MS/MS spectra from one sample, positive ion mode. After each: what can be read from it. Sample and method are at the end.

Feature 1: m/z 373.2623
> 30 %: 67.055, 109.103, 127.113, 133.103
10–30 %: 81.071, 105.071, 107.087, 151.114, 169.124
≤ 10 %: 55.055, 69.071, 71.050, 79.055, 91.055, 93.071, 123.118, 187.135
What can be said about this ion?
Composition C20H37O6+; not identified further. It comes off at 6.6 min.
Chance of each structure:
- verbalactone, CCCCCC1CC(O)CC(=O)OC(CCCCC)CC(O)CC(=O)O1 as [M+H]+, p=0.09
- 4-Hydroxy-10-methyl-2-oxecanone, CC1CCCCCC(O)CC(=O)O1 as [2M+H]+, p=0.04
- 4-hydroxy-6-(3-methylbutyl)oxan-2-one, CC(C)CCC1CC(O)CC(=O)O1 as [2M+H]+, p=0.04
- 4-hydroxy-6-pentyloxan-2-one, CCCCCC1CC(O)CC(=O)O1 as [2M+H]+, p=0.03
- other, p=0.80
Assigned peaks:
- 55.055 C4H7+
- 67.055 C5H7+
- 69.071 C5H9+
- 71.050 C4H7O+
- 79.055 C6H7+
- 81.071 C6H9+
- 91.055 C7H7+
- 105.071 C8H9+
- 107.087 C8H11+
- 109.103 C8H13+
- 123.118 C9H15+

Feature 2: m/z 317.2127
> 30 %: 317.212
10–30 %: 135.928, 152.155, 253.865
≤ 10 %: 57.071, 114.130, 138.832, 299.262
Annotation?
Unknown. It comes off at 7.7 min.

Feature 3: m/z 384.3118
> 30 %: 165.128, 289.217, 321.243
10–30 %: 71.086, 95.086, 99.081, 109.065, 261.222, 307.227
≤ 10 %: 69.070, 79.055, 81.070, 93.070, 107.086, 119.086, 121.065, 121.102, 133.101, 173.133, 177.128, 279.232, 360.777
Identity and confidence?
Ion C22H42NO4+, likely [M+NH4]+ of C22H38O4; structure open. It comes off at 8.1 min.
Assigned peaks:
- 69.070 C5H9+
- 71.086 C5H11+
- 79.055 C6H7+
- 81.070 C6H9+
- 93.070 C7H9+
- 95.086 C7H11+
- 99.081 C6H11O+
- 107.086 C8H11+
- 109.065 C7H9O+
- 119.086 C9H11+
- 121.065 C8H9O+
- 121.102 C9H13+
- 133.101 C10H13+
- 165.128 C11H17O+
- 173.133 C13H17+
- 177.128 C12H17O+
- 279.232 C18H31O2+
- 289.217 C19H29O2+ (C3H13NO2 lost)
- 307.227 C19H31O3+ (C3H11NO lost)
- 321.243 C20H33O3+ (C2H9NO lost)

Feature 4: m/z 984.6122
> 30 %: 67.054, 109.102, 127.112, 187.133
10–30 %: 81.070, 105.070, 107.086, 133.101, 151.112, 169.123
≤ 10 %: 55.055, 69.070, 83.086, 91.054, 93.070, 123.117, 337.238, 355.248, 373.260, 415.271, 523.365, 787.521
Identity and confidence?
Ion C48H90NO19+, likely [M+NH4]+ of C48H86O19; structure open. Likely class: Fatty Acyls. It comes off at 8.1 min.
Chance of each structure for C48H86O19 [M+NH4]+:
- Halymecin B, CCCCCC(O)CC(CC(=O)OC(CCCCC)CC(O)CC(=O)OC(CCCCC)CC(CC(=O)OC(CCCCC)CC(O)CC(=O)O)OC(C)=O)OC1OC(CO)C(O)C(O)C1O, p=0.17
- CCCCCC(CC(CC(=O)OC(CCCCC)CC(O)CC(=O)OC(CCCCC)CC(O)CC(=O)OC(CCCCC)CC(O)CC(=O)O)OC1OC(CO)C(O)C(O)C1O)OC(C)=O (in silico), p=0.05
- other, p=0.78
Assigned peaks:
- 67.054 C5H7+
- 81.070 C6H9+
- 83.086 C6H11+
- 91.054 C7H7+
- 105.070 C8H9+
- 107.086 C8H11+
- 109.102 C8H13+
- 123.117 C9H15+
- 127.112 C8H15O+
- 133.101 C10H13+
- 151.112 C10H15O+
- 169.123 C10H17O2+
- 187.133 C10H19O3+
- 355.248 C20H35O5+
- 415.271 C22H39O7+

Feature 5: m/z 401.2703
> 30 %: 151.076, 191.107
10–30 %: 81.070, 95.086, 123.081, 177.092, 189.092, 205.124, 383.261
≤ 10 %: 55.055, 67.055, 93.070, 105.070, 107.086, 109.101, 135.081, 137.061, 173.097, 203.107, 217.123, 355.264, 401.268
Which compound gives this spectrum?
Composition C25H37O4+; not identified further. Likely class: Prenol lipids. It comes off at 8.1 min.
Assigned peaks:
- 55.055 C4H7+
- 67.055 C5H7+
- 81.070 C6H9+
- 93.070 C7H9+
- 95.086 C7H11+
- 105.070 C8H9+
- 107.086 C8H11+
- 109.101 C8H13+
- 123.081 C8H11O+
- 135.081 C9H11O+
- 137.061 C8H9O2+
- 151.076 C9H11O2+
- 173.097 C12H13O+
- 177.092 C11H13O2+
- 189.092 C12H13O2+
- 191.107 C12H15O2+
- 203.107 C13H15O2+
- 205.124 C13H17O2+
- 217.123 C14H17O2+
- 355.264 C24H35O2+ (CH2O2 lost)
- 383.261 C25H35O3+ (H2O lost)
- 401.268 precursor

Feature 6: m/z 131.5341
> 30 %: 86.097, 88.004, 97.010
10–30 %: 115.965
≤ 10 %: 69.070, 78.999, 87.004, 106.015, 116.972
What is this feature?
Not annotated. It comes off at 8.2 min.

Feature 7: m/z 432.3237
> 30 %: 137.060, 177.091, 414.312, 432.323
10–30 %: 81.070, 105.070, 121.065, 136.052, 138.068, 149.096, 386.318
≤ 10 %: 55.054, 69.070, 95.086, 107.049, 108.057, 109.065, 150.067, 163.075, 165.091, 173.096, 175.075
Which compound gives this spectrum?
C25H42N3O3+ fits the precursor and fragments; [M+H]+ of C25H41N3O3. Structure not assigned. It comes off at 8.7 min.
Assigned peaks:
- 55.054 C4H7+
- 69.070 C5H9+
- 81.070 C6H9+
- 95.086 C7H11+
- 105.070 C8H9+
- 107.049 C7H7O+
- 109.065 C7H9O+
- 121.065 C8H9O+
- 136.052 C8H8O2+•
- 137.060 C8H9O2+
- 138.068 C8H10O2+•
- 149.096 C10H13O+
- 150.067 C7H8N3O+
- 163.075 C10H11O2+
- 165.091 C10H13O2+
- 173.096 C12H13O+
- 175.075 C11H11O2+
- 177.091 C11H13O2+
- 386.318 C24H40N3O+ (CH2O2 lost)
- 414.312 C25H40N3O2+ (H2O lost)
- 432.323 precursor

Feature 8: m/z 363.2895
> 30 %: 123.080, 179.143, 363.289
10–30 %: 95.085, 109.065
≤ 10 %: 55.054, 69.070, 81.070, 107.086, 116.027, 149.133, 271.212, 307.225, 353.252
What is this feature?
Composition C23H39O3+; not identified further. Likely class: Fatty Acyls. It comes off at 8.8 min.
Assigned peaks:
- 55.054 C4H7+
- 69.070 C5H9+
- 81.070 C6H9+
- 95.085 C7H11+
- 107.086 C8H11+
- 109.065 C7H9O+
- 123.080 C8H11O+
- 149.133 C11H17+
- 179.143 C12H19O+
- 363.289 precursor

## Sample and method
Organism: Mus musculus
Instrument: Q Exactive
Project: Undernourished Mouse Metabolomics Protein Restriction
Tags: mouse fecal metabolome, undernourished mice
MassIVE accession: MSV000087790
